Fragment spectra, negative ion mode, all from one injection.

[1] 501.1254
59.014|4
71.014|7 = C3H3O2-
93.035|2
115.004|5 = C4H3O4-
121.030|3
135.045|3
149.025|24 = C8H5O3-
152.012|2
163.041|5 = C9H7O3-
164.048|26 = C9H8O3-•
179.071|7 = C10H11O3-
190.027|4
191.056|5 = C7H11O6-
193.014|11 = C9H5O5-
205.051|4 = C11H9O4-
208.038|29 = C10H8O5-•
223.061|100 = C11H11O5-
224.065|3
265.072|2
327.088|5 = C18H15O6-
385.115|20 = C17H21O10-
427.126|5 = C19H23O11- (C2H2O3 lost)
Assignment: Likely formula C21H26O14 ([M-H]-, ion C21H25O14-). Estimated probability 0.96. CE 27.5.

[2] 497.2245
59.014|100 = C2H3O2-
61.988|17
71.014|80 = C3H3O2-
73.030|33 = C3H5O2-
85.030|21 = C4H5O2-
87.009|24 = C3H3O3-
89.025|97 = C3H5O3-
97.030|10 = C5H5O2-
99.009|40 = C4H3O3-
101.025|55 = C4H5O3-
113.025|16 = C5H5O3-
119.035|7 = C4H7O4-
125.025|16 = C6H5O3-
131.035|15 = C5H7O4-
149.046|41 = C5H9O5-
159.103|22
161.046|11 = C6H9O5-
191.056|16 = C7H11O6-
233.067|14
293.088|10
365.182|30
497.224|88 = C21H37O13- precursor
Assignment: Level 3: related to the [M+HCOO]- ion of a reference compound, CC12CCC(C(OC3OC(COC4OCC(O)(CO)C4O)C(O)C(O)C3O)C1)C(C)(C)O2, with -C (-12.0000 Da). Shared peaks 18, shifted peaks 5. Likely C20H36O11, observed as [M+HCOO]-. The formula is firmer than the structure. CE 27.5.

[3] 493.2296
57.035|100 = C3H5O-
59.014|89 = C2H3O2-
71.014|29 = C3H3O2-
73.029|25 = C3H5O2-
83.014|7 = C4H3O2-
85.030|5 = C4H5O2-
89.025|21 = C3H5O3-
99.045|90 = C5H7O2-
101.024|46 = C4H5O3-
113.025|20 = C5H5O3-
119.035|10 = C4H7O4-
123.045|10
125.024|28 = C6H5O3-
134.038|7
143.035|7 = C6H7O4-
149.045|6
161.045|12 = C6H9O5-
179.056|9
193.050|5
331.177|5 = C16H27O7-
349.187|9
493.228|26 = C22H37O12- precursor
Assignment: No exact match. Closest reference: a known compound, CC12CCC(C(OC3OC(COC4OCC(O)(CO)C4O)C(O)C(O)C3O)C1)C(C)(C)O2 ([M+HCOO]- 509.2240), shifted by -15.9949 (-O). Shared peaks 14, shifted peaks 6. Formula C21H36O10, [M+HCOO]-. The link is tentative. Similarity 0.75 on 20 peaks. CE 27.5.

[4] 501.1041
59.014|2
107.014|1
132.022|1
151.004|1
183.045|2
211.040|2
227.035|40 = C13H7O4-
228.040|2
229.051|1
255.030|67
256.036|5
283.025|7
284.033|100 = C15H8O6-•
285.040|20 = C15H9O6-
286.044|1
381.061|3
399.073|6 = C20H15O9-
441.083|4 = C22H17O10- (C2H4O2 lost)
501.104|29 = C24H21O12- precursor
Assignment: Likely formula C24H22O12 ([M-H]-, ion C24H21O12-). Class: Flavonoids. Estimated probability 0.99. CE 27.5.
Chance of each structure for C24H22O12 [M-H]-: 0.11 CC(=O)OC1COC(Oc2c(-c3ccc(O)cc3)oc3cc(O)cc(O)c3c2=O)C(O)C1OC(C)=O; 0.10 CC(=O)OC1C(CO)OC(Oc2c(-c3ccc(O)cc3)oc3cc(O)cc(O)c3c2=O)C1OC(C)=O (in silico); 0.79 not listed

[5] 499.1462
59.014|21 = C2H3O2-
60.993|3 = CHO3-
61.988|6
67.019|11 = C4H3O-
71.014|15 = C3H3O2-
73.029|4 = C3H5O2-
85.030|7 = C4H5O2-
87.009|16 = C3H3O3-
89.025|17 = C3H5O3-
93.035|73 = C6H5O-
99.009|5 = C4H3O3-
101.024|7 = C4H5O3-
111.045|9 = C6H7O2-
113.025|4 = C5H5O3-
119.050|30 = C8H7O-
131.035|4 = C5H7O4-
149.046|12 = C5H9O5-
163.040|20 = C9H7O3-
173.046|19 = C7H9O5-
191.056|77 = C7H11O6-
337.093|14 = C16H17O8-
499.146|100 = C22H27O13- precursor
Assignment: Likely formula C22H28O13 ([M-H]-, ion C22H27O13-). Estimated probability 0.98. CE 27.5.

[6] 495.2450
57.034|5 = C3H5O-
59.014|100 = C2H3O2-
61.988|25
69.879|3
71.014|10 = C3H3O2-
73.030|4 = C3H5O2-
78.959|2
83.014|2
85.030|5 = C4H5O2-
87.045|7 = C4H7O2-
89.025|4 = C3H5O3-
101.024|10 = C4H5O3-
103.040|59 = C4H7O3-
113.025|4 = C5H5O3-
152.996|2
160.041|19
161.046|3
177.019|2
290.082|3
303.180|2
363.238|4 = C18H35O7-
435.224|3
Assignment: Ion formula C22H39O12-; adduct and structure open. Estimated probability 0.99. CE 27.5.

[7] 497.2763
59.014|14 = C2H3O2-
61.988|1
71.014|4 = C3H3O2-
73.030|1 = C3H5O2-
83.014|1 = C4H3O2-
85.030|1 = C4H5O2-
87.009|1
89.024|2 = C3H5O3-
99.009|1 = C4H3O3-
101.025|3 = C4H5O3-
111.009|1 = C5H3O3-
113.025|1 = C5H5O3-
119.035|1 = C4H7O4-
161.045|1 = C6H9O5-
242.043|1
307.175|1 = C14H27O7-
317.212|10 = C20H29O3-
318.216|1
335.224|1 = C20H31O4-
349.186|1 = C16H29O8-
437.240|1
497.276|100 = C26H41O9- precursor
Assignment: Likely formula C26H42O9 ([M-H]-, ion C26H41O9-). Class: Prenol lipids. Estimated probability 0.94. CE 27.5.

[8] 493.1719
55.019|9 = C3H3O-
57.035|8 = C3H5O-
59.014|55 = C2H3O2-
71.014|100 = C3H3O2-
73.030|43 = C3H5O2-
83.014|17 = C4H3O2-
85.030|46 = C4H5O2-
89.025|31 = C3H5O3-
95.014|7 = C5H3O2-
97.030|8 = C5H5O2-
99.009|17 = C4H3O3-
101.025|75 = C4H5O3-
113.025|38 = C5H5O3-
125.025|14 = C6H5O3-
159.030|9 = C6H7O5-
161.046|60 = C6H9O5-
233.067|12 = C9H13O7-
241.039|7
270.077|10
300.052|9
361.130|48 = C19H21O7-
493.173|60 = C24H29O11- precursor
Assignment: Likely formula C24H30O11 ([M-H]-, ion C24H29O11-). Estimated probability 0.77. CE 27.5.
Chance of each structure for C24H30O11 [M-H]-: 0.12 OCC1(O)COC(OCC2OC(OCc3cccc(Oc4ccccc4)c3)C(O)C(O)C2O)C1O (in silico); 0.88 not listed

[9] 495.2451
57.035|71 = C3H5O-
59.014|100 = C2H3O2-
61.988|9
71.014|39 = C3H3O2-
73.030|16 = C3H5O2-
85.030|11 = C4H5O2-
89.025|33 = C3H5O3-
99.045|46 = C5H7O2-
101.024|46 = C4H5O3-
113.025|19 = C5H5O3-
119.035|17 = C4H7O4-
125.025|29 = C6H5O3-
134.025|9
161.046|12 = C6H9O5-
167.035|7 = C8H7O4-
179.056|7 = C6H11O6-
301.054|11
333.080|10
333.192|13 = C16H29O7-
351.203|78 = C16H31O8-
393.214|21 = C18H33O9-
495.246|10 = C22H39O12- precursor
Assignment: Ion formula C22H39O12-; adduct and structure open. Estimated probability 1.00. CE 27.5.

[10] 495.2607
59.014|100 = C2H3O2-
61.988|5
71.014|18 = C3H3O2-
73.030|21 = C3H5O2-
78.959|11
83.014|5 = C4H3O2-
85.030|6 = C4H5O2-
89.024|8 = C3H5O3-
101.024|20 = C4H5O3-
113.025|8 = C5H5O3-
119.035|3
152.996|19
161.046|4
241.038|7
242.042|7
261.185|3
300.052|3
301.055|8
333.081|4
405.229|5 = C23H33O6- (C3H6O3 lost)
423.240|4 = C23H35O7- (C3H4O2 lost)
435.240|4 = C24H35O7- (C2H4O2 lost)
Assignment: Likely formula C26H40O9 ([M-H]-, ion C26H39O9-). Class: Prenol lipids. Estimated probability 0.94. CE 27.5.

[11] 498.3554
73.041|18 = C2H5N2O-
74.025|41 = C2H4NO2-
87.056|4
118.051|5 = C4H8NO3-
126.092|3
141.103|3
143.119|24 = C7H15N2O-
152.072|7 = C8H10NO2-
169.099|6 = C8H13N2O2-
169.134|4 = C9H17N2O-
187.108|7 = C8H15N2O3-
200.141|40 = C9H18N3O2-
226.157|2
226.218|42 = C14H28NO-
266.213|2
270.207|2
283.239|19 = C16H31N2O2-
397.310|6
410.339|3
454.329|100 = C24H44N3O5- (C2H4O lost)
455.332|7
498.356|41 = C26H48N3O6- precursor
Assignment: Likely formula C26H49N3O6 ([M-H]-, ion C26H48N3O6-). Estimated probability 0.97. CE 27.5.

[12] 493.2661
57.035|21 = C3H5O-
59.014|100 = C2H3O2-
61.988|15
71.014|31 = C3H3O2-
73.030|14 = C3H5O2-
83.014|5 = C4H3O2-
85.030|11 = C4H5O2-
89.025|20 = C3H5O3-
99.045|19 = C5H7O2-
101.025|29 = C4H5O3-
113.025|16 = C5H5O3-
116.929|9
119.035|9 = C4H7O4-
125.025|7 = C6H5O3-
134.038|25 = C8H6O2-•
149.061|7 = C9H9O2-
161.046|15 = C6H9O5-
178.028|16 = C9H6O4-•
179.056|5 = C6H11O6-
193.051|42 = C10H9O4-
227.130|11 = C12H19O4-
433.245|20 = C21H37O9- (C2H4O2 lost)
Assignment: Ion formula C23H41O11-; adduct and structure open. Estimated probability 0.97. CE 27.5.

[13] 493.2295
57.035|99 = C3H5O-
59.014|100 = C2H3O2-
71.014|33 = C3H3O2-
73.030|46 = C3H5O2-
81.035|5 = C5H5O-
83.014|11 = C4H3O2-
85.030|8 = C4H5O2-
89.025|23 = C3H5O3-
99.045|92 = C5H7O2-
101.024|60 = C4H5O3-
113.025|27 = C5H5O3-
113.061|5
119.035|12 = C4H7O4-
123.045|25
125.025|40 = C6H5O3-
131.035|5 = C5H7O4-
143.035|9 = C6H7O4-
149.046|6
153.056|5
161.046|26 = C6H9O5-
179.056|9
493.228|10 = C22H37O12- precursor
Assignment: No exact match. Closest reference: a known compound, CC12CCC(C(OC3OC(COC4OCC(O)(CO)C4O)C(O)C(O)C3O)C1)C(C)(C)O2 ([M+HCOO]- 509.2240), shifted by -15.9949 (-O). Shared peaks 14, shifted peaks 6. Ion C22H37O12-, neutral C21H36O10. The scaffold is a hypothesis. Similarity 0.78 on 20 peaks. CE 27.5.

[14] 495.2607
59.014|100 = C2H3O2-
61.988|5
71.014|18 = C3H3O2-
73.030|21 = C3H5O2-
78.959|11
83.014|5 = C4H3O2-
85.030|6 = C4H5O2-
89.024|8 = C3H5O3-
101.024|20 = C4H5O3-
113.025|8 = C5H5O3-
119.035|3
152.996|19
161.046|4
241.038|7
242.042|7
261.185|3
300.052|3
301.055|8
333.081|4
405.229|5 = C23H33O6- (C3H6O3 lost)
423.240|4 = C23H35O7- (C3H4O2 lost)
435.240|4 = C24H35O7- (C2H4O2 lost)
Assignment: Likely formula C26H40O9 ([M-H]-, ion C26H39O9-). Class: Prenol lipids. Estimated probability 0.94. CE 27.5.

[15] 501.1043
59.014|1
83.014|1
151.004|2
183.045|2
211.040|3
227.035|82 = C13H7O4-
228.039|3
239.036|1
255.030|100
256.036|8
284.033|79 = C15H8O6-•
285.040|18 = C15H9O6-
441.081|1
501.104|88 = C24H21O12- precursor
Assignment: Likely formula C24H22O12 ([M-H]-, ion C24H21O12-). Class: Flavonoids. Estimated probability 0.99. CE 27.5.
Chance of each structure for C24H22O12 [M-H]-: 0.11 CC(=O)OC1COC(Oc2c(-c3ccc(O)cc3)oc3cc(O)cc(O)c3c2=O)C(O)C1OC(C)=O; 0.10 CC(=O)OC1C(CO)OC(Oc2c(-c3ccc(O)cc3)oc3cc(O)cc(O)c3c2=O)C1OC(C)=O (in silico); 0.79 not listed

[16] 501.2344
59.014|100 = C2H3O2-
61.988|4
71.014|68 = C3H3O2-
73.030|15 = C3H5O2-
83.014|3
85.030|14 = C4H5O2-
87.009|5 = C3H3O3-
89.025|96 = C3H5O3-
99.009|7 = C4H3O3-
101.025|48 = C4H5O3-
111.009|6 = C5H3O3-
113.025|14 = C5H5O3-
119.035|9 = C4H7O4-
125.025|3
131.035|26 = C5H7O4-
137.097|3
149.046|57 = C5H9O5-
161.046|7 = C6H9O5-
191.056|16 = C7H11O6-
340.121|3
369.192|13 = C19H29O7-
501.236|28 = C24H37O11- precursor
Assignment: Likely formula C24H38O11 ([M-H]-, ion C24H37O11-). Estimated probability 0.99. CE 27.5.
Chance of each structure for C24H38O11 [M-H]-: 0.09 3-Oxo-alpha-ionol 9-[apiosyl-(1->6)-glucoside], CC1=CC(=O)CC(C)(C)C1C=CC(C)OC1OC(COC2OCC(O)(CO)C2O)C(O)C(O)C1O; 0.09 CC(=O)C=CC1=C(C)CC(OC2OC(COC3OCC(O)(CO)C3O)C(O)C(O)C2O)CC1(C)C; 0.82 not listed

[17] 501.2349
57.034|14 = C3H5O-
59.014|96 = C2H3O2-
69.035|5 = C4H5O-
71.014|77 = C3H3O2-
73.030|13 = C3H5O2-
83.014|4 = C4H3O2-
85.030|11 = C4H5O2-
89.025|100 = C3H5O3-
97.030|8 = C5H5O2-
99.009|8 = C4H3O3-
101.024|27 = C4H5O3-
113.025|12 = C5H5O3-
119.035|4 = C4H7O4-
125.025|17 = C6H5O3-
131.035|17 = C5H7O4-
149.046|33 = C5H9O5-
191.056|11 = C7H11O6-
192.116|6
207.139|20 = C13H19O2-
233.066|6 = C9H13O7-
293.088|13 = C11H17O9-
465.234|4
Assignment: Likely formula C24H38O11 ([M-H]-, ion C24H37O11-). Estimated probability 0.98. CE 27.5.
Chance of each structure for C24H38O11 [M-H]-: 0.09 3-Oxo-alpha-ionol 9-[apiosyl-(1->6)-glucoside], CC1=CC(=O)CC(C)(C)C1C=CC(C)OC1OC(COC2OCC(O)(CO)C2O)C(O)C(O)C1O; 0.09 CC(=O)C=CC1=C(C)CC(OC2OC(COC3OCC(O)(CO)C3O)C(O)C(O)C2O)CC1(C)C; 0.82 not listed

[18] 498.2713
59.014|100 = C2H3O2-
61.988|3
82.954|4
83.050|26 = C5H7O-
138.020|4
160.041|7 = C9H6NO2-
271.109|3
277.120|4
301.119|3
336.183|8 = C18H26NO5-
344.188|4
372.218|4 = C22H30NO4-
374.235|14 = C22H32NO4-
388.212|4
400.212|12 = C23H30NO5- (C2H10O4 lost)
402.229|69 = C23H32NO5- (C2H8O4 lost)
403.232|4
420.240|59 = C23H34NO6- (C2H6O3 lost)
421.244|7
438.250|68 = C23H36NO7- (C2H4O2 lost)
439.254|6
481.185|3
Assignment: Ion formula C25H40NO9-; adduct and structure open. Estimated probability 0.97. CE 27.5.

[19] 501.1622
59.014|97 = C2H3O2-
61.988|6
71.014|56 = C3H3O2-
73.029|20 = C3H5O2-
85.030|25 = C4H5O2-
89.025|100 = C3H5O3-
97.030|10 = C5H5O2-
99.009|16 = C4H3O3-
101.024|49 = C4H5O3-
113.024|14 = C5H5O3-
119.035|7 = C4H7O4-
121.030|61 = C7H5O2-
125.025|41 = C6H5O3-
131.035|11 = C5H7O4-
149.046|49 = C5H9O5-
191.056|14 = C7H11O6-
207.140|6 = C13H19O2-
293.088|9 = C11H17O9-
310.072|6
325.098|6
340.119|11
465.234|8
Assignment: Likely formula C22H30O13 ([M-H]-, ion C22H29O13-). Estimated probability 0.91. CE 27.5.

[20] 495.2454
57.035|88 = C3H5O-
59.014|100 = C2H3O2-
61.988|7
71.014|32 = C3H3O2-
73.030|14 = C3H5O2-
83.014|7 = C4H3O2-
85.030|13 = C4H5O2-
87.009|4 = C3H3O3-
89.025|14 = C3H5O3-
99.009|4 = C4H3O3-
99.045|71 = C5H7O2-
101.025|43 = C4H5O3-
113.025|16 = C5H5O3-
119.035|4 = C4H7O4-
125.025|30 = C6H5O3-
161.046|10 = C6H9O5-
184.061|17
189.150|6
333.192|22
351.203|50
393.212|6
495.248|14 = C22H39O12- precursor
Assignment: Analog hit: a known compound | CC12CCC(C(OC3OC(COC4OCC(O)(CO)C4O)C(O)C(O)C3O)C1)C(C)(C)O2 | [M+HCOO]- | delta -13.9793 | +H2 -O. 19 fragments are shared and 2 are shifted. Likely C21H38O10, observed as [M+HCOO]-. The formula is firmer than the structure. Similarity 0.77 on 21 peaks. CE 27.5.

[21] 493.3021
55.019|2 = C3H3O-
57.035|2 = C3H5O-
59.014|15 = C2H3O2-
61.988|1
71.014|7 = C3H3O2-
72.993|1
73.030|5 = C3H5O2-
83.014|3 = C4H3O2-
85.030|5 = C4H5O2-
87.009|1 = C3H3O3-
89.025|2 = C3H5O3-
95.014|1 = C5H3O2-
99.009|1 = C4H3O3-
101.025|9 = C4H5O3-
111.009|1
113.025|3 = C5H5O3-
161.046|1 = C6H9O5-
183.139|1
285.245|1
331.249|4 = C18H35O5-
475.290|2
493.303|100 = C24H45O10- precursor
Assignment: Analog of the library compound (CCCCCCCCCCCCOC1OC(CO)C(OC2OC(CO)C(O)C(O)C2O)C(O)C1O); mass difference -15.9949, -O. 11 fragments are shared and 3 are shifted. That gives C24H46O10 ([M-H]-). The scaffold is a hypothesis. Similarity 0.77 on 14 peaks. CE 27.5.

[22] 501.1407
59.014|7 = C2H3O2-
60.993|3
61.988|3
67.019|5 = C4H3O-
71.014|6 = C3H3O2-
85.030|9 = C4H5O2-
87.009|12 = C3H3O3-
89.025|4
93.035|53 = C6H5O-
111.045|8 = C6H7O2-
119.050|21 = C8H7O-
128.036|6
163.040|11 = C9H7O3-
173.046|30 = C7H9O5-
191.056|100 = C7H11O6-
237.092|5 = C16H13O2-
265.087|4
283.097|7 = C17H15O4-
327.087|36 = C18H15O6-
337.094|5 = C16H17O8-
457.151|6 = C24H25O9- (CO2 lost)
501.141|32 = C25H25O11- precursor
Assignment: Ion formula probably C25H25O11-. Estimated probability 0.89. CE 27.5.

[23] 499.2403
59.014|32 = C2H3O2-
61.988|9
71.014|33 = C3H3O2-
73.029|15 = C3H5O2-
85.029|15 = C4H5O2-
89.024|27 = C3H5O3-
99.009|8 = C4H3O3-
101.024|27 = C4H5O3-
111.009|13 = C5H3O3-
113.025|16 = C5H5O3-
125.025|6 = C6H5O3-
131.035|4 = C5H7O4-
149.045|14 = C5H9O5-
159.031|4 = C6H7O5-
161.046|19 = C6H9O5-
191.057|9 = C7H11O6-
233.065|5
293.089|4 = C11H17O9-
307.176|16 = C14H27O7-
439.219|100 = C19H35O11- (C2H4O2 lost)
440.221|10
463.218|22 = C21H35O11- (2 H2O lost)
Assignment: Likely formula C19H36O11 ([M+CH3COO]-, ion C21H39O13-). Class: Fatty Acyls. Estimated probability 0.91. CE 27.5.

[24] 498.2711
59.014|100 = C2H3O2-
61.988|9
71.014|10 = C3H3O2-
73.030|3
83.051|3
85.030|5 = C4H5O2-
89.025|8 = C3H5O3-
101.025|6 = C4H5O3-
108.022|4
113.025|4
135.045|4
138.020|58 = C6H4NO3-
149.046|3
161.046|3
180.030|3
195.054|3
337.187|3
388.212|3
402.229|13 = C23H32NO5- (C2H8O4 lost)
420.240|49 = C23H34NO6- (C2H6O3 lost)
421.242|4
438.250|46 = C23H36NO7- (C2H4O2 lost)
Assignment: Ion formula C25H40NO9-; adduct and structure open. Estimated probability 0.97. CE 27.5.

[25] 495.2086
57.034|5 = C3H5O-
59.014|45 = C2H3O2-
60.993|12 = CHO3-
71.014|27 = C3H3O2-
73.030|8 = C3H5O2-
85.030|5 = C4H5O2-
87.009|6 = C3H3O3-
88.004|4
88.988|68 = C2HO4-
89.025|100 = C3H5O3-
99.009|6 = C4H3O3-
101.025|17 = C4H5O3-
113.024|8 = C5H5O3-
116.928|10
131.035|5 = C5H7O4-
149.046|11 = C5H9O5-
161.046|6 = C6H9O5-
177.019|6 = C9H5O4-
191.057|4
201.113|7 = C10H17O4-
303.146|3
435.186|5
Assignment: Ion formula probably C21H35O13-. Estimated probability 0.66. CE 27.5.

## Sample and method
Source given for the study: Aconitum carmichaelii
Instrument: Q Exactive
Data set: Reference metabolome of Aconitum carmichaelii, several tissues, redundant spectra removed
